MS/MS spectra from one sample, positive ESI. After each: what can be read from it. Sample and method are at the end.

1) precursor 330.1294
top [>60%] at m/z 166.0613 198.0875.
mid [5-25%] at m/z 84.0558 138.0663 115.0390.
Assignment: Likely formula C13H19N3O7 ([M+H]+, ion C13H20N3O7+). Confidence 0.99. Retention 2.6 min.
Structure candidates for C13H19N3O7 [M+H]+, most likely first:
  0.12 COC(=O)CCC(=O)c1ncn(C2OC(CO)C(O)C2O)c1N (in silico)
  0.88 not listed
Peaks:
  m/z 198.0875 C8H12N3O3+
  m/z 166.0613 C7H8N3O2+
  m/z 138.0663 C6H8N3O+
  m/z 115.0390 C5H7O3+
  m/z 84.0558 C3H6N3+

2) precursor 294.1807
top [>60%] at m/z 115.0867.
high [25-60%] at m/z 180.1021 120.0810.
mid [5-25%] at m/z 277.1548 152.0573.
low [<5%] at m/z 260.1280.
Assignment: Precursor ion composition C15H24N3O3+; no structure assigned. Retention 2.6 min.
Peaks:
  m/z 277.1548 C15H21N2O3+ (loss of NH3)
  m/z 180.1021 C10H14NO2+
  m/z 152.0573 C7H8N2O2+•
  m/z 120.0810 C8H10N+
  m/z 115.0867 C5H11N2O+

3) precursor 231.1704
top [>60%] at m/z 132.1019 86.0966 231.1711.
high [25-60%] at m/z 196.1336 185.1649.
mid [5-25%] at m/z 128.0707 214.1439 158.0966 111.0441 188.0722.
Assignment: Likely formula C11H22N2O3 ([M+H]+, ion C11H23N2O3+). Confidence 0.84. Retention 2.6 min.
Peaks:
  m/z 231.1711 C11H23N2O3+ precursor
  m/z 214.1439 C11H20NO3+ (loss of NH3)
  m/z 196.1336 C11H18NO2+ (loss of H2O + NH3)
  m/z 185.1649 C10H21N2O+ (loss of CH2O2)
  m/z 132.1019 C6H14NO2+ (loss of C5H9NO)
  m/z 128.0707 C6H10NO2+
  m/z 111.0441 C6H7O2+
  m/z 86.0966 C5H12N+

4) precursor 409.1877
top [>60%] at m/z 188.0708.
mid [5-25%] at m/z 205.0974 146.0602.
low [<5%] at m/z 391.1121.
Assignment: The ion is C22H25N4O4+. Class: Indoles and derivatives. Confidence 0.99. Retention 2.6 min.
Structure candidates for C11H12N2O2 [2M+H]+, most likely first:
  0.30 Tryptophan, NC(Cc1c[nH]c2ccccc12)C(=O)O
  0.70 not listed
Peaks:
  m/z 205.0974 C11H13N2O2+
  m/z 188.0708 C11H10NO2+
  m/z 146.0602 C9H8NO+

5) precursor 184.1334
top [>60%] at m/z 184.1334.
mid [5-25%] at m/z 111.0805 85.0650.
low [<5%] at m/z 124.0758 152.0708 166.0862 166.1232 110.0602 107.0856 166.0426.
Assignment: The ion is C10H18NO2+. Confidence 1.00. Retention 2.6 min.
Peaks:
  m/z 184.1334 C10H18NO2+ precursor
  m/z 166.1232 C10H16NO+ (loss of H2O)
  m/z 124.0758 C7H10NO+ (loss of C3H8O)
  m/z 111.0805 C7H11O+ (loss of C3H7NO)
  m/z 110.0602 C6H8NO+ (loss of C4H10O)
  m/z 107.0856 C8H11+ (loss of C2H7NO2)
  m/z 85.0650 C5H9O+ (loss of C5H9NO)

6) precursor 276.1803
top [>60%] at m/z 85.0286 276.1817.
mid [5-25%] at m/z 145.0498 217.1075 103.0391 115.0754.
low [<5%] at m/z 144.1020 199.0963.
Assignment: Level 3: CAR 6:0;O | C13H25NO5 | [M+H]+. Retention 2.6 min.
Peaks:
  m/z 276.1817 C13H26NO5+ precursor
  m/z 217.1075 C10H17O5+ (loss of C3H9N)
  m/z 199.0963 C10H15O4+ (loss of C3H11NO)
  m/z 145.0498 C6H9O4+
  m/z 144.1020 C7H14NO2+
  m/z 115.0754 C6H11O2+
  m/z 103.0391 C4H7O3+
  m/z 85.0286 C4H5O2+

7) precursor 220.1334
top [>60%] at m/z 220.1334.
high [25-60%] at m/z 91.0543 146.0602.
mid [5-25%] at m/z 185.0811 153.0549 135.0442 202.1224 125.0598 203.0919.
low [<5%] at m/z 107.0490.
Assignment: Likely formula C13H17NO2 ([M+H]+, ion C13H18NO2+). Confidence 0.96. Retention 2.6 min.
Structure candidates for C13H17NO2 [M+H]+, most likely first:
  0.33 Encyprate, CCOC(=O)N(Cc1ccccc1)C1CC1
  0.07 1-benzylpiperidine-4-carboxylic acid, O=C(O)C1CCN(Cc2ccccc2)CC1
  0.03 CC1(O)CCN(Cc2ccccc2)CC1=O (in silico)
  0.57 not listed
Peaks:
  m/z 220.1334 C13H18NO2+ precursor
  m/z 202.1224 C13H16NO+ (loss of H2O)
  m/z 146.0602 C9H8NO+ (loss of C4H10O)
  m/z 135.0442 C8H7O2+ (loss of C5H11N)
  m/z 125.0598 C7H9O2+ (loss of C6H9N)
  m/z 107.0490 C7H7O+
  m/z 91.0543 C7H7+

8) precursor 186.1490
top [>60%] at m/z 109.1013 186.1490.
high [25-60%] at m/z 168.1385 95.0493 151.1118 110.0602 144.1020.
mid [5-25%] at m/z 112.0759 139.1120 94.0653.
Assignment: The ion is C10H20NO2+. Confidence 1.00. Retention 2.7 min.
Peaks:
  m/z 186.1490 C10H20NO2+ precursor
  m/z 168.1385 C10H18NO+ (loss of H2O)
  m/z 151.1118 C10H15O+ (loss of H2O + NH3)
  m/z 144.1020 C7H14NO2+ (loss of C3H6)
  m/z 139.1120 C9H15O+ (loss of CH5NO)
  m/z 112.0759 C6H10NO+ (loss of C4H10O)
  m/z 109.1013 C8H13+ (loss of C2H7NO2)
  m/z 95.0493 C6H7O+ (loss of C4H13NO)
  m/z 94.0653 C6H8N+ (loss of C4H12O2)

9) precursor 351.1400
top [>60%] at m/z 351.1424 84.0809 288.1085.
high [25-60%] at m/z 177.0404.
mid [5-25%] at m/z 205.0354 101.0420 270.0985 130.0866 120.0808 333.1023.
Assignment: Likely formula C14H26N2O4S2 ([M+H]+, ion C14H27N2O4S2+). Confidence 0.92. Retention 2.7 min.
Peaks:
  m/z 351.1424 C14H27N2O4S2+ precursor
  m/z 288.1085 C13H22NO2S2+ (loss of CH5NO2)
  m/z 270.0985 C13H20NOS2+ (loss of CH7NO3)
  m/z 205.0354 C8H13O2S2+
  m/z 177.0404 C7H13OS2+
  m/z 130.0866 C6H12NO2+
  m/z 120.0808 C8H10N+
  m/z 101.0420 C5H9S+
  m/z 84.0809 C5H10N+

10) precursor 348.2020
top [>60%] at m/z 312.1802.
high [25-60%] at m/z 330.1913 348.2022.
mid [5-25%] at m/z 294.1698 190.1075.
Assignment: Likely formula C16H29NO7 ([M+H]+, ion C16H30NO7+). Confidence 0.93. Retention 2.7 min.
Peaks:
  m/z 348.2022 C16H30NO7+ precursor
  m/z 330.1913 C16H28NO6+ (loss of H2O)
  m/z 312.1802 C16H26NO5+ (loss of 2 H2O)
  m/z 294.1698 C16H24NO4+ (loss of 3 H2O)
  m/z 190.1075 C8H16NO4+

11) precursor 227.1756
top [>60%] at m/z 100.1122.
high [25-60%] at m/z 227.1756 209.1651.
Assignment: The ion is C12H23N2O2+. Confidence 1.00. Retention 2.8 min.
Peaks:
  m/z 227.1756 C12H23N2O2+ precursor
  m/z 209.1651 C12H21N2O+ (loss of H2O)
  m/z 100.1122 C6H14N+

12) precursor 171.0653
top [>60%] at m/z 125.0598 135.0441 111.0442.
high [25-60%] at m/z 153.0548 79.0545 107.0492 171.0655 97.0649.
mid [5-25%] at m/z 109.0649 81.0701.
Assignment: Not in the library, but it fragments like Hydroxyphenyllactic acid (O=C(O)C(O)Cc1ccc(O)cc1) offset by -12.0000 = -C. So [M+H]+ of C8H10O4. The link is tentative. Retention 2.8 min.
Peaks:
  m/z 171.0655 C8H11O4+ precursor
  m/z 153.0548 C8H9O3+ (loss of H2O)
  m/z 135.0441 C8H7O2+ (loss of 2 H2O)
  m/z 125.0598 C7H9O2+ (loss of CH2O2)
  m/z 111.0442 C6H7O2+ (loss of C2H4O2)
  m/z 109.0649 C7H9O+ (loss of CH2O3)
  m/z 107.0492 C7H7O+ (loss of CH2O2 + H2O)
  m/z 97.0649 C6H9O+ (loss of C2H2O3)
  m/z 81.0701 C6H9+ (loss of C2H2O4)
  m/z 79.0545 C6H7+ (loss of C2H4O4)

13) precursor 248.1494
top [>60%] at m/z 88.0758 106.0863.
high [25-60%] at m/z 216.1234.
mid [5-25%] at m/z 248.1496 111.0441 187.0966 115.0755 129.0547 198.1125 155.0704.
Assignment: Likely formula C11H21NO5 ([M+H]+, ion C11H22NO5+). Confidence 1.00. Retention 2.9 min.
Structure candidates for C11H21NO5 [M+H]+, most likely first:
  0.08 7-[bis(2-hydroxyethyl)amino]-7-oxoheptanoic acid, O=C(O)CCCCCC(=O)N(CCO)CCO
  0.06 O=C(O)CCCCCC(=O)OCCNCCO (in silico)
  0.86 not listed
Peaks:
  m/z 248.1496 C11H22NO5+ precursor
  m/z 216.1234 C10H18NO4+ (loss of CH4O)
  m/z 198.1125 C10H16NO3+ (loss of CH6O2)
  m/z 187.0966 C9H15O4+ (loss of C2H7NO)
  m/z 155.0704 C8H11O3+ (loss of C3H11NO2)
  m/z 129.0547 C6H9O3+
  m/z 115.0755 C6H11O2+
  m/z 111.0441 C6H7O2+
  m/z 106.0863 C4H12NO2+
  m/z 88.0758 C4H10NO+

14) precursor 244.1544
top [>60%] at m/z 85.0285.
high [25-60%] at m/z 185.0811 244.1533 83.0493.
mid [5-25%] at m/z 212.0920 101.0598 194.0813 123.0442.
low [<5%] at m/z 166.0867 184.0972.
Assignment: The ion is C12H22NO4+. Confidence 1.00. Retention 3.0 min.
Peaks:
  m/z 244.1533 C12H22NO4+ precursor
  m/z 185.0811 C9H13O4+ (loss of C3H9N)
  m/z 184.0972 C9H14NO3+ (loss of C3H8O)
  m/z 166.0867 C9H12NO2+ (loss of C3H10O2)
  m/z 123.0442 C7H7O2+
  m/z 101.0598 C5H9O2+
  m/z 85.0285 C4H5O2+
  m/z 83.0493 C5H7O+

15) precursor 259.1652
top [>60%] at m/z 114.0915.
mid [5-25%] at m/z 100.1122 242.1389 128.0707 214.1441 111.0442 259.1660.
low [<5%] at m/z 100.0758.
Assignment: Likely formula C12H22N2O4 ([M+H]+, ion C12H23N2O4+). Class: Fatty Acyls. Confidence 0.97. Retention 3.0 min.
Structure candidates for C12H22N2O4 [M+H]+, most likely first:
  0.11 NC(=O)CCCCC(=O)NCCCCCC(=O)O (in silico)
  0.89 not listed
Peaks:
  m/z 259.1660 C12H23N2O4+ precursor
  m/z 242.1389 C12H20NO4+ (loss of NH3)
  m/z 214.1441 C11H20NO3+ (loss of CH3NO)
  m/z 128.0707 C6H10NO2+
  m/z 114.0915 C6H12NO+
  m/z 111.0442 C6H7O2+
  m/z 100.1122 C6H14N+
  m/z 100.0758 C5H10NO+

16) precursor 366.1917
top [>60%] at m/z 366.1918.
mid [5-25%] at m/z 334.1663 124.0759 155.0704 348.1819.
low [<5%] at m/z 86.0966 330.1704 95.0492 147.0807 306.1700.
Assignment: Best formula C19H27NO6 as [M+H]+; not identified further. Retention 3.0 min.
Peaks:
  m/z 366.1918 C19H28NO6+ precursor
  m/z 348.1819 C19H26NO5+ (loss of H2O)
  m/z 334.1663 C18H24NO5+ (loss of CH4O)
  m/z 330.1704 C19H24NO4+ (loss of 2 H2O)
  m/z 306.1700 C17H24NO4+ (loss of C2H4O2)
  m/z 155.0704 C8H11O3+
  m/z 147.0807 C10H11O+
  m/z 124.0759 C7H10NO+
  m/z 95.0492 C6H7O+
  m/z 86.0966 C5H12N+

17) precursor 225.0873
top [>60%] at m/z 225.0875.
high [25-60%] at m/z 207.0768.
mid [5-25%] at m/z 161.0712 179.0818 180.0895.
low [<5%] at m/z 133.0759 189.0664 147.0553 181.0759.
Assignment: Likely formula C10H12N2O4 ([M+H]+, ion C10H13N2O4+). Confidence 0.93. Retention 3.0 min.
Structure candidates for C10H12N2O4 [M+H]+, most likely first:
  0.23 3-[5-(2-carboxyethyl)pyrazin-2-yl]propanoic acid, O=C(O)CCc1cnc(CCC(=O)O)cn1
  0.77 not listed
Peaks:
  m/z 225.0875 C10H13N2O4+ precursor
  m/z 207.0768 C10H11N2O3+ (loss of H2O)
  m/z 189.0664 C10H9N2O2+ (loss of 2 H2O)
  m/z 180.0895 C9H12N2O2+•
  m/z 179.0818 C9H11N2O2+ (loss of CH2O2)
  m/z 161.0712 C9H9N2O+ (loss of CH2O2 + H2O)
  m/z 147.0553 C8H7N2O+ (loss of C2H6O3)
  m/z 133.0759 C8H9N2+ (loss of C2H4O4)

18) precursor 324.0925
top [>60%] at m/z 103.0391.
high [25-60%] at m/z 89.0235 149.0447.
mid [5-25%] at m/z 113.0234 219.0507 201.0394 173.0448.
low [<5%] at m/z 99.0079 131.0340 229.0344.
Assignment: The ion is C11H18NO10+. Confidence 0.99. Retention 3.0 min.
Peaks:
  m/z 229.0344 C9H9O7+ (loss of C2H9NO3)
  m/z 219.0507 C8H11O7+
  m/z 201.0394 C8H9O6+
  m/z 173.0448 C7H9O5+
  m/z 149.0447 C5H9O5+
  m/z 131.0340 C5H7O4+
  m/z 113.0234 C5H5O3+
  m/z 103.0391 C4H7O3+
  m/z 99.0079 C4H3O3+
  m/z 89.0235 C3H5O3+

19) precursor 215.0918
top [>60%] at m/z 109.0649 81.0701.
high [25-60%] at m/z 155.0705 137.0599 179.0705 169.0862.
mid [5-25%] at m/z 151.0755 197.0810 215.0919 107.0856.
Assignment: Likely formula C10H14O5 ([M+H]+, ion C10H15O5+). Confidence 0.87. Retention 3.0 min.
Peaks:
  m/z 215.0919 C10H15O5+ precursor
  m/z 197.0810 C10H13O4+ (loss of H2O)
  m/z 179.0705 C10H11O3+ (loss of 2 H2O)
  m/z 169.0862 C9H13O3+ (loss of CH2O2)
  m/z 155.0705 C8H11O3+ (loss of C2H4O2)
  m/z 151.0755 C9H11O2+ (loss of CH2O2 + H2O)
  m/z 137.0599 C8H9O2+ (loss of C2H6O3)
  m/z 109.0649 C7H9O+
  m/z 107.0856 C8H11+
  m/z 81.0701 C6H9+

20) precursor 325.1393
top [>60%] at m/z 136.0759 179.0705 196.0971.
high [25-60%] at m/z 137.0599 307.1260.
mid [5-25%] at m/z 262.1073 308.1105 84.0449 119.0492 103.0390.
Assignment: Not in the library, but it fragments like Glutamyltyrosine (NC(CCC(O)=NC(Cc1ccc(O)cc1)C(=O)O)C(=O)O) offset by +14.0157 = +CH2. So [M+H]+ of C15H20N2O6. Treat the relationship as a lead only. Retention 3.0 min.
Peaks:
  m/z 262.1073 C14H16NO4+ (loss of CH5NO2)
  m/z 196.0971 C10H14NO3+
  m/z 179.0705 C10H11O3+
  m/z 137.0599 C8H9O2+
  m/z 136.0759 C8H10NO+
  m/z 119.0492 C8H7O+
  m/z 84.0449 C4H6NO+

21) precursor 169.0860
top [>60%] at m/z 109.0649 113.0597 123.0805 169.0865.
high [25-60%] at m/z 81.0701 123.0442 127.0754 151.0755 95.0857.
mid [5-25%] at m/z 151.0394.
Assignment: The ion is C9H13O3+. Confidence 1.00. Retention 3.1 min.
Peaks:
  m/z 169.0865 C9H13O3+ precursor
  m/z 151.0755 C9H11O2+ (loss of H2O)
  m/z 127.0754 C7H11O2+ (loss of C2H2O)
  m/z 123.0805 C8H11O+ (loss of CH2O2)
  m/z 123.0442 C7H7O2+ (loss of C2H6O)
  m/z 113.0597 C6H9O2+ (loss of C3H4O)
  m/z 109.0649 C7H9O+ (loss of C2H4O2)
  m/z 95.0857 C7H11+ (loss of C2H2O3)
  m/z 81.0701 C6H9+ (loss of C3H4O3)

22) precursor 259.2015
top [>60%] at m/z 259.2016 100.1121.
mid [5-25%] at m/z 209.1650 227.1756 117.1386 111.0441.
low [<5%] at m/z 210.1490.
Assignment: Likely formula C13H26N2O3 ([M+H]+, ion C13H27N2O3+). Confidence 0.99. Retention 3.1 min.
Structure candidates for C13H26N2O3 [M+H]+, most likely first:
  0.45 methyl 6-(6-aminohexylamino)-6-oxohexanoate, COC(=O)CCCCC(=O)NCCCCCCN
  0.18 7-(6-aminohexylamino)-7-oxoheptanoic acid, NCCCCCCNC(=O)CCCCCC(=O)O
  0.37 not listed
Peaks:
  m/z 259.2016 C13H27N2O3+ precursor
  m/z 227.1756 C12H23N2O2+ (loss of CH4O)
  m/z 210.1490 C12H20NO2+ (loss of CH7NO)
  m/z 209.1650 C12H21N2O+ (loss of CH6O2)
  m/z 117.1386 C6H17N2+
  m/z 111.0441 C6H7O2+
  m/z 100.1121 C6H14N+

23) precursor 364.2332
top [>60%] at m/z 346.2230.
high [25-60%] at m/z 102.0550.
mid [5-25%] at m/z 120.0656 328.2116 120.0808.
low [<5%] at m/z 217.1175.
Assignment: Likely formula C17H33NO7 ([M+H]+, ion C17H34NO7+). Confidence 0.72. Retention 3.1 min.
Peaks:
  m/z 346.2230 C17H32NO6+ (loss of H2O)
  m/z 328.2116 C17H30NO5+ (loss of 2 H2O)
  m/z 120.0808 C8H10N+
  m/z 120.0656 C4H10NO3+
  m/z 102.0550 C4H8NO2+

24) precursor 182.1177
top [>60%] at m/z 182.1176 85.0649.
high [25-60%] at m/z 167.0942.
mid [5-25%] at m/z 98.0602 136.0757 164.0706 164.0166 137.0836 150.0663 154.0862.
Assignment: The ion is C10H16NO2+. Confidence 0.99. Retention 3.2 min.
Peaks:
  m/z 182.1176 C10H16NO2+ precursor
  m/z 167.0942 C9H13NO2+•
  m/z 154.0862 C8H12NO2+ (loss of C2H4)
  m/z 136.0757 C8H10NO+ (loss of C2H6O)
  m/z 98.0602 C5H8NO+ (loss of C5H8O)
  m/z 85.0649 C5H9O+ (loss of C5H7NO)

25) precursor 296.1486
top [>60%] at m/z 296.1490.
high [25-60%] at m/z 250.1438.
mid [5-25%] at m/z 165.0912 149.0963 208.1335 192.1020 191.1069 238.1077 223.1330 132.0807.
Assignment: Likely formula C15H21NO5 ([M+H]+, ion C15H22NO5+). Confidence 0.90. Retention 3.2 min.
Peaks:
  m/z 296.1490 C15H22NO5+ precursor
  m/z 250.1438 C14H20NO3+ (loss of CH2O2)
  m/z 238.1077 C12H16NO4+ (loss of C3H6O)
  m/z 223.1330 C13H19O3+ (loss of C2H3NO2)
  m/z 208.1335 C12H18NO2+ (loss of C3H4O3)
  m/z 192.1020 C11H14NO2+
  m/z 191.1069 C12H15O2+
  m/z 165.0912 C10H13O2+
  m/z 149.0963 C10H13O+
  m/z 132.0807 C9H10N+

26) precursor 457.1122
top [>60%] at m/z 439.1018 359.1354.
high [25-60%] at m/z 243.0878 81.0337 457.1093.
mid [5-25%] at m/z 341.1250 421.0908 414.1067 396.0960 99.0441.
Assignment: Formula C17H21N4O9P, ion [M+H]+. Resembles flavin mononucleotide (Cc1cc2nc3c(=O)[nH]c(=O)nc-3n(CC(O)C(O)C(O)COP(=O)(O)O)c2cc1C) but not peak for peak; possibly an isomer. Retention 3.2 min.
Peaks:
  m/z 457.1093 C17H22N4O9P+ precursor
  m/z 439.1018 C17H20N4O8P+ (loss of H2O)
  m/z 421.0908 C17H18N4O7P+ (loss of 2 H2O)
  m/z 414.1067 C16H21N3O8P+ (loss of HNCO)
  m/z 396.0960 C16H19N3O7P+ (loss of CH3NO2)
  m/z 359.1354 C17H19N4O5+ (loss of H3PO4)
  m/z 243.0878 C12H11N4O2+
  m/z 99.0441 C5H7O2+
  m/z 81.0337 C5H5O+

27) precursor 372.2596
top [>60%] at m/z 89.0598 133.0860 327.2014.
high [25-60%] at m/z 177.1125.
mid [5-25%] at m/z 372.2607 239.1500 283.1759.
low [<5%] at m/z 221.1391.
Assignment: Likely formula C16H34O8 ([M+NH4]+, ion C16H38NO8+). Confidence 0.96. Retention 3.2 min.
Structure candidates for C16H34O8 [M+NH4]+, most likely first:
  0.20 CCOCCOCCOCCOCCOCCOCCOCCO
  0.80 not listed
Peaks:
  m/z 372.2607 C16H38NO8+ precursor
  m/z 327.2014 C14H31O8+ (loss of C2H7N)
  m/z 283.1759 C12H27O7+ (loss of C4H11NO)
  m/z 239.1500 C10H23O6+
  m/z 177.1125 C8H17O4+
  m/z 133.0860 C6H13O3+
  m/z 89.0598 C4H9O2+

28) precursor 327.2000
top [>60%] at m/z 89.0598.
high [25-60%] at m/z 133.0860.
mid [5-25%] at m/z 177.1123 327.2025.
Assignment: C14H30O8, seen as [M+H]+; assigned to heptaethylene glycol, OCCOCCOCCOCCOCCOCCOCCO. Confidence 0.98. Retention 3.2 min.
Structure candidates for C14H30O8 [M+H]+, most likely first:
  0.98 heptaethylene glycol, OCCOCCOCCOCCOCCOCCOCCO
  0.02 not listed
Peaks:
  m/z 327.2025 C14H31O8+ precursor
  m/z 177.1123 C8H17O4+ (piece *CCOCCOCCOCCO)
  m/z 133.0860 C6H13O3+ (piece *CCOCCOCCO)
  m/z 89.0598 C4H9O2+ (piece *CCOCCO)

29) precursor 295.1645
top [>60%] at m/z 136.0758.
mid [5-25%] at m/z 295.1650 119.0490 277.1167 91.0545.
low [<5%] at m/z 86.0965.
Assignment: [M+H]+ of C15H22N2O4: H-Tyr-Leu-OH, CC(C)CC(NC(=O)C(N)Cc1ccc(O)cc1)C(=O)O, or an isomer much like it. Class: Carboxylic acids and derivatives. Confidence 0.92. Retention 3.3 min.
Structure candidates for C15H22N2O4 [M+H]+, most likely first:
  0.39 H-Tyr-Leu-OH, CC(C)CC(NC(=O)C(N)Cc1ccc(O)cc1)C(=O)O
  0.09 H-Tyr-Ile-OH, CCC(C)C(NC(=O)C(N)Cc1ccc(O)cc1)C(=O)O
  0.52 not listed
Peaks:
  m/z 295.1650 C15H23N2O4+ precursor
  m/z 136.0758 C8H10NO+
  m/z 119.0490 C8H7O+
  m/z 91.0545 C7H7+
  m/z 86.0965 C5H12N+

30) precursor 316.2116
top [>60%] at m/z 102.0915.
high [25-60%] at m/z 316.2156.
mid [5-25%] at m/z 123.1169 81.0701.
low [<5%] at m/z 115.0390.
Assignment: Likely formula C16H29NO5 ([M+H]+, ion C16H30NO5+). Confidence 0.91. Retention 3.3 min.
Structure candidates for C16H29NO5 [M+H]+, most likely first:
  0.11 COC(=O)CCC(=O)OCCN1C(C)(C)CC(O)CC1(C)C
  0.03 CC1(C)CC(OC(=O)CCCC(=O)O)CC(C)(C)N1CCO (in silico)
  0.03 COC(=O)CCC(=O)OC1CC(C)(C)N(CCO)C(C)(C)C1 (in silico)
  0.83 not listed
Peaks:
  m/z 316.2156 C16H30NO5+ precursor
  m/z 123.1169 C9H15+
  m/z 115.0390 C5H7O3+
  m/z 102.0915 C5H12NO+
  m/z 81.0701 C6H9+

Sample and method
Organism: Pseudo-nitzschia hasleana
Instrument: Q-Exactive
Study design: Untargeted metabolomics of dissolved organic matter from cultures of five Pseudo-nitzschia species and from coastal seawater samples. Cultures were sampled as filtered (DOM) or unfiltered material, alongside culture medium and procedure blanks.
Sample: material: culture dissolved organic matter; extract: unfiltered
Dataset: Pseudonitzschia Metabolomes
Keywords: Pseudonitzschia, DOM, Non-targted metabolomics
